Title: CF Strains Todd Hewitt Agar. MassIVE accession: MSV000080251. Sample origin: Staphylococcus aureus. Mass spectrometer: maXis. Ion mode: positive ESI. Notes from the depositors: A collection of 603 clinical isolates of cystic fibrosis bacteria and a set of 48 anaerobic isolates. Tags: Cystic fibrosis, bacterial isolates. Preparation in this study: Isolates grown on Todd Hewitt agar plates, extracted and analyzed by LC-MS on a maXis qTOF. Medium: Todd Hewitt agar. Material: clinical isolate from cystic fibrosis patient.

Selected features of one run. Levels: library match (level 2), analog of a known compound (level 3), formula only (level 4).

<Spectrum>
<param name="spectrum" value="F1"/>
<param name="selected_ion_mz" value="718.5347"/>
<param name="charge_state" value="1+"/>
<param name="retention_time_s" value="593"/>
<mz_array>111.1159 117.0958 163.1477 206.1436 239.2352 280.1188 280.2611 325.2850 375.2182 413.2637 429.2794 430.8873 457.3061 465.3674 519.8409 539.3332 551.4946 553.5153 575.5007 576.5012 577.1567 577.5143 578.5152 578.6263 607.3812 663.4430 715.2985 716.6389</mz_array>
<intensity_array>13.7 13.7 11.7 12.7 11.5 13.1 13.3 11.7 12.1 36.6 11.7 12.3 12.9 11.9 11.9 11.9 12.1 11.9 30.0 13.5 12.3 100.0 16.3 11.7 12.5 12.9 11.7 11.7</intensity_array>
<label>"C8H15+" "" "C12H19+" "" "C16H31O+" "C14H18NO5+" "C18H34NO+" "" "" "C19H42O7P+" "" "" "C25H46O5P+" "C25H54O5P+" "" "" "" "C35H69O4+ (C4H8NO4P lost)" "C37H67O4+ (C2H10NO4P lost)" "" "" "C37H69O4+ (C2H8NO4P lost)" "" "" "" "" "" ""</label>
</Spectrum>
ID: PE 34:1, C39H76NO8P, [M+H]+; phosphatidylethanolamine by its class-specific fragments.

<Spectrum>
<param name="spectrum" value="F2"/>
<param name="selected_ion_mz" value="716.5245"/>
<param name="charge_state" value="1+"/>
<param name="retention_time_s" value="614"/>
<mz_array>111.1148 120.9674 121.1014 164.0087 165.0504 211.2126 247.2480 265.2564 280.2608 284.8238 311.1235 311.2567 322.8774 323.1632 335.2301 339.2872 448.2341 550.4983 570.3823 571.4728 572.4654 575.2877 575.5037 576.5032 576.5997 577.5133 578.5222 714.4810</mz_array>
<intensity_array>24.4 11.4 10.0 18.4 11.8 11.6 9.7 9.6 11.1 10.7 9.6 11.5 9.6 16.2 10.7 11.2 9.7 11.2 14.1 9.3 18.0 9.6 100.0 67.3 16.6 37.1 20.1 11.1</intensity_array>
<label>"" "C2H2O4P+" "C9H13+" "" "" "" "" "" "C18H34NO+" "" "C12H24O7P+" "C19H35O3+" "" "" "" "C21H39O3+" "" "" "" "C37H63O4+ (C2H12NO4P lost)" "C36H62NO4+ (C3H13O4P lost)" "" "C37H67O4+ (C2H8NO4P lost)" "" "" "" "" ""</label>
</Spectrum>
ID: [M+H]+ of PE 34:2, C39H74NO8P (rule-based lipid annotation). Sum composition; the individual chains are not resolved.

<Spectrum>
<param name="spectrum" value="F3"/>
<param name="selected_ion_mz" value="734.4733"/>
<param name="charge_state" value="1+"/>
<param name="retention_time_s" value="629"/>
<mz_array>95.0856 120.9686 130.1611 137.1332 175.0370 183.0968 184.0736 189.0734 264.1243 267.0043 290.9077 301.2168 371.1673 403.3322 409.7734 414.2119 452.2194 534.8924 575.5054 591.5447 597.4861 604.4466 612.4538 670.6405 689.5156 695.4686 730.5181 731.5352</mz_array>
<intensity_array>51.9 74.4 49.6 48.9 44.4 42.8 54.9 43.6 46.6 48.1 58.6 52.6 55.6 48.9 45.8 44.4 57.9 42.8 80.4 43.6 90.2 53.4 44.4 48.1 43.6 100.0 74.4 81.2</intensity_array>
<label>"C7H11+" "C2H2O4P+" "" "C10H17+" "" "" "" "" "C14H18NO4+" "C11H8O6P+" "" "C20H29O2+" "" "" "" "" "C23H35NO6P+" "" "" "" "C39H65O4+ (C2H4NO4P lost)" "C36H63NO4P+ (C5H6O4 lost)" "" "" "" "" "" ""</label>
</Spectrum>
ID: Formula only (level 4): ion C41H69NO8P+; adduct uncertain.

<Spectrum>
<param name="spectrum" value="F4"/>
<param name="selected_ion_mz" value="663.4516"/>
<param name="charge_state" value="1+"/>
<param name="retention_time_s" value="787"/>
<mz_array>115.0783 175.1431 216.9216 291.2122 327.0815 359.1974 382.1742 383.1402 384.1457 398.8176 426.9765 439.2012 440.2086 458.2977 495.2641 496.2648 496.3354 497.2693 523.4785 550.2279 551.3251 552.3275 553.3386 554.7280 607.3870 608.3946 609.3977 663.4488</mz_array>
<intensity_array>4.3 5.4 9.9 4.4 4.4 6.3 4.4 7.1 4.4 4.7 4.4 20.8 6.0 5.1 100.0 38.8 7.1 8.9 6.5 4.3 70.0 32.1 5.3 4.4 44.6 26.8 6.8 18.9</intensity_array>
<label>"" "" "" "" "" "" "" "C22H24O4P+" "" "" "" "C26H32O4P+" "" "" "C30H40O4P+ (C12H24 lost)" "" "" "" "" "" "C34H48O4P+ (C8H16 lost)" "" "C34H50O4P+ (C8H14 lost)" "" "C38H56O4P+ (C4H8 lost)" "" "" "C42H64O4P+ (precursor)"</label>
</Spectrum>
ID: Formula C42H63O4P, ion [M+H]+. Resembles Tris(2,4-di-tert-butylphenyl)phosphate (CC(C)(C)c1ccc(OP(=O)(Oc2ccc(C(C)(C)C)cc2C(C)(C)C)Oc2ccc(C(C)(C)C)cc2C(C)(C)C)c(C(C)(C)C)c1) but not peak for peak; possibly an isomer.
